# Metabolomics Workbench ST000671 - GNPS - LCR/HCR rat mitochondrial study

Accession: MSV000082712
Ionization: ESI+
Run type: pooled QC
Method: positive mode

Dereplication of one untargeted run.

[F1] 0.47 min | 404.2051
69.0358 3
77.0411 2
83.0501 1
91.0561 1
93.0698 4 C7H9+
105.0709 32 C8H9+
111.0444 2
119.0496 1
121.0652 24 C8H9O+
129.0557 4 C6H9O3+
142.0807 1
147.0652 5 C6H11O4+
263.0948 2
267.1235 16 C14H19O5+
281.1030 4 C14H17O6+
369.1741 4
387.1808 100 C22H27O6+
404.2083 24 C22H30NO6+ (precursor)
-> Ion C22H30NO6+, likely [M+NH4]+ of C22H26O6; structure open.
Ranked candidates for C22H26O6 [M+NH4]+: Cc1ccc(C2OC3COC(c4ccc(C)cc4)OC3C(C(O)CO)O2)cc1: 0.47; Cc1cccc(C2OC3COC(c4cccc(C)c4)OC3C(C(O)CO)O2)c1: 0.06; Cc1ccccc1C1OC2COC(c3ccccc3C)OC2C(C(O)CO)O1: 0.05; Cc1ccc(C2OCC(C3OC(c4ccc(C)cc4)OC3C(O)CO)O2)cc1: 0.04; other: 0.38

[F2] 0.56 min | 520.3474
89.0611 4
119.0493 1
121.0656 2 C8H9O+
121.1007 1
133.0851 5 C6H13O3+
147.0798 2 C10H11O+
148.0725 3
165.0877 1
175.1006 1
177.1132 2 C8H17O4+
177.1260 5
190.1229 1
203.1508 1
221.1529 12 C14H21O2+
247.1682 1
265.1775 4
274.1599 1
309.2059 2
415.2791 2
447.2574 1
503.3203 42 C26H47O9+
520.3465 100 C26H50NO9+ (precursor)
-> Ion C26H50NO9+, likely [M+NH4]+ of C26H46O9; structure open. Class: Benzene and substituted derivatives.
Ranked candidates for C26H46O9 [M+NH4]+: CC(C)(C)c1ccc(OCCOCCOCCOCCOCCOCCOCCOCCO)cc1 (in silico): 0.22; other: 0.78

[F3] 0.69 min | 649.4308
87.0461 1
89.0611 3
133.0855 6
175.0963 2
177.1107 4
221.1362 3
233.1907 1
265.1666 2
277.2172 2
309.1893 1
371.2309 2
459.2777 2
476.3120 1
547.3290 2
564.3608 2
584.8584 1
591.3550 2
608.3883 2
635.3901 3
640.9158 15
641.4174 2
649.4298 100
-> Not annotated.

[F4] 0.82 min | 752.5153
89.0610 4
121.0651 2
131.0705 3 C6H11O3+
133.0863 13 C6H13O3+
147.0810 3 C10H11O+
165.0910 3 C10H13O2+
175.0970 4 C8H15O4+
177.1127 10 C8H17O4+
221.1390 3 C10H21O5+
233.1906 11 C16H25O+
259.2062 3 C18H27O+
265.1652 3 C12H25O6+
277.2169 22 C18H29O2+
303.2321 3 C20H31O2+
309.1916 3 C14H29O7+
321.2433 8 C20H33O3+
353.2162 3 C16H33O8+
623.3632 7 C30H55O13+
691.4597 3 C36H67O12+
735.4875 63 C38H71O13+
750.1150 3
752.5131 100 C38H74NO13+ (precursor)
-> Ion C38H74NO13+, likely [M+NH4]+ of C38H70O13; structure open.
Ranked candidates for C38H70O13 [M+NH4]+: CC(C)(C)CC(C)(C)c1ccc(OCCOCCOCCOCCOCCOCCOCCOCCOCCOCCOCCOCCO)cc1: 0.48; CCCCCCCCc1ccc(OCCOCCOCCOCCOCCOCCOCCOCCOCCOCCOCCOCCO)cc1: 0.12; other: 0.40

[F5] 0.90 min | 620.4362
57.0731 2
89.0614 5
121.0651 4 C8H9O+
133.0861 13 C6H13O3+
147.0804 3 C10H11O+
165.0914 5 C10H13O2+
175.0968 2
177.1125 8 C8H17O4+
209.1174 3
221.1389 3 C10H21O5+
233.1906 14 C16H25O+
259.2047 2
265.1641 2
277.2167 27 C18H29O2+
303.2317 2
321.2429 8 C20H33O3+
491.2852 15 C24H43O10+
515.3561 2
559.3818 4 C30H55O9+
603.4108 73 C32H59O10+
618.4602 2
620.4360 100 C32H62NO10+ (precursor)
-> Ion C32H62NO10+, likely [M+NH4]+ of C32H58O10; structure open.
Ranked candidates for C32H58O10 [M+NH4]+: Igepal CA, CC(C)(C)CC(C)(C)c1ccc(OCCOCCOCCOCCOCCOCCOCCOCCOCCO)cc1: 0.58; CCCCCCCCc1ccc(OCCOCCOCCOCCOCCOCCOCCOCCOCCO)cc1: 0.13; other: 0.29

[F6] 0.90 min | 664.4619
89.0610 9
121.0649 6 C8H9O+
133.0860 24 C6H13O3+
147.0803 6 C10H11O+
165.0908 8 C10H13O2+
175.0970 5 C8H15O4+
177.1124 17 C8H17O4+
209.1169 4 C12H17O3+
221.1385 6 C10H21O5+
233.1899 23 C16H25O+
259.2054 5 C18H27O+
265.1648 5 C12H25O6+
277.2164 44 C18H29O2+
303.2325 4 C20H31O2+
309.1915 4 C14H29O7+
321.2433 14 C20H33O3+
535.3113 20 C26H47O11+
559.3839 4 C30H55O9+
603.4077 6 C32H59O10+
647.4349 87 C34H63O11+
662.3443 5
664.4615 100 C34H66NO11+ (precursor)
-> Ion C34H66NO11+, likely [M+NH4]+ of C34H62O11; structure open.
Ranked candidates for C34H62O11 [M+NH4]+: Oxtoxynol-10, CC(C)(C)CC(C)(C)c1ccc(OCCOCCOCCOCCOCCOCCOCCOCCOCCOCCO)cc1: 0.48; other: 0.52

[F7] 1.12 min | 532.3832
57.0729 6
89.0610 14
121.0651 17 C8H9O+
133.0862 30
147.0806 8 C10H11O+
165.0912 20 C10H13O2+
177.1124 19
191.1067 3
209.1178 14 C12H17O3+
211.1328 3
221.1384 6
233.1906 34 C16H25O+
259.2059 4
277.2167 55 C18H29O2+
315.1804 8 C16H27O6+
321.2427 19
359.2072 8 C18H31O7+
403.2329 68 C20H35O8+
471.3321 5 C26H47O7+
515.3575 100 C28H51O8+
530.6904 3
532.3839 80 C28H54NO8+ (precursor)
-> Ion C28H54NO8+, likely [M+NH4]+ of C28H50O8; structure open.
Ranked candidates for C28H50O8 [M+NH4]+: CC(C)(C)CC(C)(C)c1ccc(OCCOCCOCCOCCOCCOCCOCCO)cc1: 0.55; CCCCCC(C)(C)c1ccc(OCCOCCOCCOCCOCCOCCOCCO)cc1: 0.03; other: 0.42

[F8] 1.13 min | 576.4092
57.0728 6
89.0610 14
121.0650 13 C8H9O+
133.0861 34 C6H13O3+
147.0805 9 C10H11O+
165.0909 18 C10H13O2+
177.1123 23 C8H17O4+
209.1172 10 C12H17O3+
221.1380 8 C10H21O5+
233.1903 35 C16H25O+
259.2057 6 C18H27O+
265.1646 5 C12H25O6+
277.2163 68 C18H29O2+
321.2431 19
359.2068 7 C18H31O7+
403.2337 6 C20H35O8+
447.2589 52 C22H39O9+
471.3330 5 C26H47O7+
515.3593 8 C28H51O8+
559.3828 100 C30H55O9+
574.5748 5
576.4093 88 C30H58NO9+ (precursor)
-> Ion C30H58NO9+, likely [M+NH4]+ of C30H54O9; structure open.
Ranked candidates for C30H54O9 [M+NH4]+: Anapoe-X-114, CC(C)(C)CC(C)(C)c1ccc(OCCOCCOCCOCCOCCOCCOCCOCCO)cc1: 0.49; other: 0.51

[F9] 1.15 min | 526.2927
100.1119 4 C6H14N+
131.0836 4
145.1028 4
171.1135 1
385.2722 100
466.2650 9
526.2884 44 C27H45NO7P+ (precursor)
-> LPE 22:6, C27H44NO7P, [M+H]+; lysophosphatidylethanolamine by its class-specific fragments.

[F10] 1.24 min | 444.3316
57.0725 6
89.0607 12
93.0704 2
121.0650 27 C8H9O+
133.0857 22
147.0801 6 C10H11O+
149.0966 2
163.1115 2
165.0906 28 C10H13O2+
177.1119 8
209.1169 16 C12H17O3+
221.1384 2
227.1274 6 C12H19O4+
233.1903 19 C16H25O+
253.1434 2
271.1542 5 C14H23O5+
277.2164 25
315.1800 100 C16H27O6+
321.2426 5
425.9518 1
427.3044 88 C24H43O6+
444.3310 61 C24H46NO6+ (precursor)
-> Ion C24H46NO6+, likely [M+NH4]+ of C24H42O6; structure open.
Ranked candidates for C24H42O6 [M+NH4]+: CC(C)(C)CC(C)(C)c1ccc(OCCOCCOCCOCCOCCO)cc1: 0.53; CCCCCC(C)(C)c1ccc(OCCOCCOCCOCCOCCO)cc1: 0.05; other: 0.42

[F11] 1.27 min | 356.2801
57.0728 7
77.0405 2
89.0610 6
91.0564 1
93.0712 3
121.0656 30 C8H9O+
133.0864 7
139.0759 3
147.0808 2
165.0914 29 C10H13O2+
183.1024 2
209.1182 3
227.1285 100 C12H19O4+
233.1915 2
339.2542 15 C20H35O4+
356.2821 45 C20H38NO4+ (precursor)
-> Ion C20H38NO4+, likely [M+NH4]+ of C20H34O4; structure open.
Ranked candidates for C20H34O4 [M+NH4]+: CC(C)(C)CC(C)(C)c1ccc(OCCOCCOCCO)cc1: 0.62; CCCCCC(C)(C)c1ccc(OCCOCCOCCO)cc1: 0.06; other: 0.32

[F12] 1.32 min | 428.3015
57.0734 2
73.0301 4
89.0615 2
93.0714 1
121.0646 8 C8H9O+
133.0854 2
147.0804 1
165.0913 9 C10H13O2+
177.1142 1
183.0990 1
205.1057 1
209.1166 3 C12H17O3+
233.1898 3 C16H25O+
270.2971 1
271.1542 50 C14H23O5+
277.2177 3 C18H29O2+
299.1476 17 C15H23O6+
315.1821 1
316.1823 1
383.2807 5 C22H39O5+
411.2702 2
428.3012 100 C23H42NO6+ (precursor)
-> Ion C23H42NO6+, likely [M+NH4]+ of C23H38O6; structure open.
Ranked candidates for C23H38O6 [M+NH4]+: CC(C)(C)CC(C)(C)c1ccc(OCCOCCOCCOCCOC=O)cc1 (in silico): 0.19; other: 0.81

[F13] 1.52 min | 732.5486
89.0601 2
133.0847 4
177.1071 1
184.0726 13 C5H15NO4P+
185.0731 1
288.0673 1
547.3333 15
603.2491 1
714.3796 3
715.3389 2
715.3748 8
715.5107 3
715.5484 3
730.0846 2
732.5463 100 C40H79NO8P+ (precursor)
-> Level 3: PC 32:1 | C40H78NO8P | [M+H]+.

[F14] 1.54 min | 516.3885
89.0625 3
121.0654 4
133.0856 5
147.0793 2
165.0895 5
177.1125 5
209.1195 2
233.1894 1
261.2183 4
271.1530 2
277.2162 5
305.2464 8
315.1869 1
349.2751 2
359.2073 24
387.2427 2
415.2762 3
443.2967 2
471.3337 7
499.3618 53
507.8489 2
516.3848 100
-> Unassigned.

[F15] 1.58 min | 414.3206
57.0765 1
59.0519 2
89.0600 1
103.0786 4
121.0655 7 C8H9O+
133.0875 1
147.0827 1
147.1010 2 C7H15O3+
163.1072 1
165.0909 8 C10H13O2+
177.1116 2
209.1161 6
233.1916 3
271.1554 18 C14H23O5+
277.2172 4
285.1703 25 C15H25O5+
319.2256 1 C20H31O3+
327.2126 3
327.2378 1
341.2334 5 C19H33O5+
397.2947 24 C23H41O5+
414.3206 100 C23H44NO5+ (precursor)
-> The ion is C23H44NO5+.

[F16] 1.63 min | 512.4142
89.0644 7
131.0714 1
133.0862 8 C6H13O3+
177.1095 6
221.1313 2
239.1551 1
327.2012 44 C14H31O8+
495.3878 17 C26H55O8+
512.4185 100 C26H58NO8+ (precursor)
-> Ion C26H58NO8+, likely [M+NH4]+ of C26H54O8; structure open.
Ranked candidates for C26H54O8 [M+NH4]+: Dodecylheptaglycol, CCCCCCCCCCCCOCCOCCOCCOCCOCCOCCOCCO: 0.17; CCCCCCCCCCC(C)OCCOCCOCCOCCOCCOCCOCCO (in silico): 0.07; CCCCCCCC(CCCC)OCCOCCOCCOCCOCCOCCOCCO: 0.06; other: 0.70

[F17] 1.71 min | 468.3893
89.0600 4
89.0670 2
133.0879 20
177.1197 4
283.1746 66 C12H27O7+
451.3507 29
468.3892 100 C24H54NO7+ (precursor)
-> The ion is C24H54NO7+.

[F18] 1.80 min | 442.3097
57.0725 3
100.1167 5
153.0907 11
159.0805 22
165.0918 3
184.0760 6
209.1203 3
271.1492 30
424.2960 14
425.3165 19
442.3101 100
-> No confident match or formula.

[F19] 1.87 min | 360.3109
69.0708 1
81.0777 2
163.0732 6
250.2600 3
256.2656 13
268.2627 15 C17H34NO+
294.2813 2
296.3004 4
306.2826 1
342.3011 43 C20H40NO3+
360.3132 100 C20H42NO4+ (precursor)
-> The ion is C20H42NO4+.
Ranked candidates for C20H41NO4 [M+H]+: 2-(hydroxymethyl)-1-tetradecylpiperidine-3,4,5-triol, CCCCCCCCCCCCCCN1CC(O)C(O)C(O)C1CO: 0.16; CCCCCCCCCCCCCCC(O)C1NC(CO)C(O)C1O: 0.04; other: 0.80

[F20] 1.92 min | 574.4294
89.0613 2
121.0656 2 C8H9O+
133.0863 4
135.0815 1
147.0811 1
163.1120 1
165.0928 2
177.1124 3
207.1391 2 C13H19O2+
209.1210 1
251.1670 1
275.2349 3
319.2643 6
357.2300 1
363.2914 1
401.2549 1
403.2302 6
445.2823 15 C23H41O8+
459.2907 2
501.3421 1
557.4064 40 C31H57O8+
574.4319 100 C31H60NO8+ (precursor)
-> Ion C31H60NO8+, likely [M+NH4]+ of C31H56O8; structure open.

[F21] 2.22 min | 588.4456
89.0611 6
121.0652 7 C8H9O+
133.0861 14
147.0801 3 C10H11O+
165.0911 8 C10H13O2+
177.1159 13 C11H15NO+•
209.1168 6 C12H17O3+
221.1524 12
233.1897 3 C16H25O+
265.1783 6
277.2158 7 C18H29O2+
289.2520 3 C20H33O+
315.1801 3 C16H27O6+
321.2419 3 C20H33O3+
333.2787 10
359.2052 3 C18H31O7+
377.3055 2
403.2328 35 C20H35O8+
459.2954 66 C24H43O8+
515.3583 40 C28H51O8+
571.4203 65 C32H59O8+
588.4456 100 C32H62NO8+ (precursor)
-> Ion C32H62NO8+, likely [M+NH4]+ of C32H58O8; structure open.

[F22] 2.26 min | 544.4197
57.0729 2
89.0610 4
121.0654 8 C8H9O+
133.0863 9
147.0809 3 C10H11O+
165.0911 10 C10H13O2+
177.1148 9
209.1169 5 C12H17O3+
221.1534 10 C14H21O2+
233.1902 2 C16H25O+
265.1790 3 C16H25O3+
271.1541 2 C14H23O5+
277.2177 5 C18H29O2+
289.2533 2
315.1804 2
333.2785 5
359.2072 42 C18H31O7+
415.2696 58 C22H39O7+
471.3317 37 C26H47O7+
527.3946 54 C30H55O7+
542.6899 2
544.4194 100 C30H58NO7+ (precursor)
-> Ion C30H58NO7+, likely [M+NH4]+ of C30H54O7; structure open.
Ranked candidates for C30H54O7 [M+NH4]+: CC(C)(C)CC(C)(C)c1ccc(OCCOCCOCCOCCOCCOCCO)c(C(C)(C)C)c1 (in silico): 0.11; other: 0.89

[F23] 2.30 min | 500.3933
57.0725 2
89.0608 4
121.0654 10 C8H9O+
133.0862 9
147.0810 2
149.0955 1
165.0910 10 C10H13O2+
177.1207 6
209.1168 7 C12H17O3+
221.1534 7 C14H21O2+
227.1270 3 C12H19O4+
233.1894 2
265.1804 2
271.1540 2
277.2164 3
289.2558 1
315.1808 57 C16H27O6+
333.2781 2
371.2430 64 C20H35O6+
427.3054 36 C24H43O6+
483.3671 48 C28H51O6+
500.3940 100 C28H54NO6+ (precursor)
-> Ion C28H54NO6+, likely [M+NH4]+ of C28H50O6; structure open.

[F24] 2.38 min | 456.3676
57.0728 3
89.0605 4
121.0653 13 C8H9O+
133.0859 5
147.0799 3
149.0960 1
163.1079 1
165.0920 16 C10H13O2+
177.1124 3
177.1266 1
183.1086 1
209.1166 7 C12H17O3+
221.1553 4
227.1232 2
233.1932 1
270.2985 1
271.1550 96 C14H23O5+
277.2104 2
327.2162 84 C18H31O5+
383.2798 38 C22H39O5+
439.3422 55 C26H47O5+
456.3677 100 C26H50NO5+ (precursor)
-> Ion C26H50NO5+, likely [M+NH4]+ of C26H46O5; structure open. Class: Benzene and substituted derivatives.

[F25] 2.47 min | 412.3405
57.0725 2
89.0610 3
93.0709 2
121.0648 17 C8H9O+
133.0866 4
139.0765 2
147.0815 2
165.0915 20 C10H13O2+
183.0983 1
209.1196 3
221.1526 1
227.1277 100 C12H19O4+
277.2097 1
283.1922 37 C16H27O4+
339.2553 14
395.3179 5 C24H43O4+
412.3439 74 C24H46NO4+ (precursor)
-> The ion is C24H46NO4+.
